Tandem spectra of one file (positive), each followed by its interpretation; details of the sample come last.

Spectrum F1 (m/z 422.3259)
**over 20%** 149.023 [C8H5O3+]
**up to 20%** 71.085 [C5H11+]; 167.034 [C8H7O4+]; 92.007; 57.070 [C4H9+]; 92.013; 337.845; 174.104; 102.128; 67.955
Likely formula C25H40O4 ([M+NH4]+, ion C25H44NO4+). Likely class: Benzene and substituted derivatives. Confidence 0.93. Retention 18.8 min. Collision energy 30.

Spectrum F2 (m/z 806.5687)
**over 20%** 184.073 [C5H15NO4P+]
**up to 20%** 86.096 [C5H12N+]; 125.000; 60.081
[M+H]+ of PC 38:6, C46H80NO8P. Confidence 0.98. Retention 18.7 min. Collision energy 30.

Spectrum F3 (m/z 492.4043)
**over 20%** 102.128
**up to 20%** 85.101 [C6H13+]; 92.010; 60.081; 149.022; 57.070; 71.085; 74.096
Ion formula probably C30H54NO4+. Confidence 0.81. Retention 18.6 min. Collision energy 30.

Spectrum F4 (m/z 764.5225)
**over 20%** 184.073 [C5H15NO4P+]; 623.503 [C41H67O4+]; 102.128 [C6H16N+]
**up to 20%** 93.070 [C7H9+]; 92.011; 81.070 [C6H9+]; 95.085 [C7H11+]; 107.085 [C8H11+]; 543.019; 55.054 [C4H7+]; 73.042; 67.054 [C5H7+]
Ion formula C43H75NO8P+; adduct and structure open. Likely class: Glycerophospholipids. Confidence 1.00. Retention 18.7 min. Collision energy 30.

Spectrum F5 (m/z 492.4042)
**over 20%** 102.128
**up to 20%** 85.101 [C6H13+]; 60.081; 57.070; 149.023; 71.085
Ion formula probably C30H54NO4+. Confidence 0.81. Retention 18.7 min. Collision energy 30.

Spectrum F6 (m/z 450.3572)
**over 20%** 60.081 [C3H10N+]
**up to 20%** 149.023 [C8H5O3+]; 167.035; 71.085; 92.012; 399.971; 232.180; 64.043
Ion formula C27H48NO4+; adduct and structure open. Confidence 0.97. Retention 18.6 min. Collision energy 30.

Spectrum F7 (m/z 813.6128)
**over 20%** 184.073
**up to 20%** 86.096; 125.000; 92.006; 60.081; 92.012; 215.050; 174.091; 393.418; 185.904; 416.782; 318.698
Unassigned. Retention 18.7 min. Collision energy 30.

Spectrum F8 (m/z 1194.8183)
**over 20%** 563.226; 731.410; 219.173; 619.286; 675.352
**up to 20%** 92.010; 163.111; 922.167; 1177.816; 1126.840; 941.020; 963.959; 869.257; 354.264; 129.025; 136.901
No annotation. Retention 18.8 min. Collision energy 30.

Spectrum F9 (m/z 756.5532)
**over 20%** 184.073 [C5H15NO4P+]
**up to 20%** 86.096 [C5H12N+]; 124.999; 60.081; 92.008
Lipid: PC 34:3 (C42H78NO8P, [M+H]+). Retention 18.6 min. Collision energy 30.

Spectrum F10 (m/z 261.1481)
**over 20%** 149.023 [C8H5O3+]
**up to 20%** 57.070 [C4H9+]; 71.085 [C5H11+]; 121.029; 65.039; 111.044; 191.070; 92.011
Ion formula C16H21O3+; adduct and structure open. Likely class: Benzene and substituted derivatives. Confidence 1.00. Retention 18.7 min. Collision energy 30.

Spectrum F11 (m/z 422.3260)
**over 20%** 149.023 [C8H5O3+]
**up to 20%** 71.085 [C5H11+]; 167.034 [C8H7O4+]; 57.070 [C4H9+]; 113.856; 103.038; 293.816
Likely formula C25H40O4 ([M+NH4]+, ion C25H44NO4+). Likely class: Benzene and substituted derivatives. Confidence 0.94. Retention 18.7 min. Collision energy 30.

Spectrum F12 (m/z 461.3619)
**over 20%** 71.085 [C5H11+]; 57.070 [C4H9+]; 85.101 [C6H13+]; 149.023 [C8H5O3+]; 144.965
**up to 20%** 302.263; 365.379; 79.968
Ion formula C29H49O4+; adduct and structure open. Likely class: Benzene and substituted derivatives. Confidence 1.00. Retention 18.7 min. Collision energy 30.

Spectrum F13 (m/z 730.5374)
**over 20%** 184.073 [C5H15NO4P+]
**up to 20%** 86.096 [C5H12N+]; 125.000; 92.009; 60.081; 656.421
Lipid: PC 32:2 (C40H76NO8P, [M+H]+). Retention 18.7 min. Collision energy 30.

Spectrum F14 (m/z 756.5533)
**over 20%** 184.073 [C5H15NO4P+]
**up to 20%** 86.096 [C5H12N+]; 92.009; 124.999; 60.081
Level 3: PC 34:3 | C42H78NO8P | [M+H]+. Retention 18.8 min. Collision energy 30.

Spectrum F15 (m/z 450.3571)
**over 20%** 60.081 [C3H10N+]
**up to 20%** 149.023 [C8H5O3+]; 92.009; 167.035; 88.112; 71.085; 348.101; 271.772; 221.042; 220.750; 306.008; 389.263; 429.096; 299.343; 91.016; 74.922
Ion formula C27H48NO4+; adduct and structure open. Confidence 0.97. Retention 18.7 min. Collision energy 30.

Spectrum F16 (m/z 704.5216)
**over 20%** 184.073 [C5H15NO4P+]
**up to 20%** 86.096 [C5H12N+]; 125.000 [C2H6O4P+]; 185.076; 583.205; 647.368; 258.848; 119.135; 105.977; 214.015; 79.997
[M+H]+ of PC 30:1, C38H74NO8P (rule-based lipid annotation). Retention 18.6 min. Collision energy 30.

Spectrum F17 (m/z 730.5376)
**over 20%** 184.073 [C5H15NO4P+]
**up to 20%** 86.096 [C5H12N+]; 124.999; 60.081; 92.008
Fragments are those of a phosphatidylcholine. Mass fits PC 32:2, C40H76NO8P, as [M+H]+. Retention 18.6 min. Collision energy 30.

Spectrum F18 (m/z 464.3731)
**over 20%** 74.096 [C4H12N+]
**up to 20%** 57.070 [C4H9+]; 149.023 [C8H5O3+]; 92.010; 71.086
Ion formula probably C28H50NO4+. Confidence 0.78. Retention 18.6 min. Collision energy 30.

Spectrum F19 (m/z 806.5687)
**over 20%** 184.073 [C5H15NO4P+]
**up to 20%** 86.096 [C5H12N+]; 125.000; 60.081; 92.009; 104.107
Level 3: PC 38:6 | C46H80NO8P | [M+H]+. Retention 18.6 min. Collision energy 30.

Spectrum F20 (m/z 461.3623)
**over 20%** 149.023 [C8H5O3+]; 57.070 [C4H9+]; 71.085 [C5H11+]; 85.101 [C6H13+]; 92.007
**up to 20%** 154.891; 305.057; 370.696; 85.106
Ion formula C29H49O4+; adduct and structure open. Likely class: Benzene and substituted derivatives. Confidence 1.00. Retention 18.6 min. Collision energy 30.

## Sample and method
Species: Mus musculus
MS platform: Thermo Q Exactive Orbitrap
Preparation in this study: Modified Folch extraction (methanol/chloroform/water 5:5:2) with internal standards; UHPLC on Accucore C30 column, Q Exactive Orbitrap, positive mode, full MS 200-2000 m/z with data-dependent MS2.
Dose: 100 uM
Genotype: Bckdha knockout
Cobalamin: 500 nM
Treatment: iso-FA 16:0[D7] tracer
Strain: 3T3-L1
Material: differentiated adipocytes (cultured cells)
Time: 96 h
Data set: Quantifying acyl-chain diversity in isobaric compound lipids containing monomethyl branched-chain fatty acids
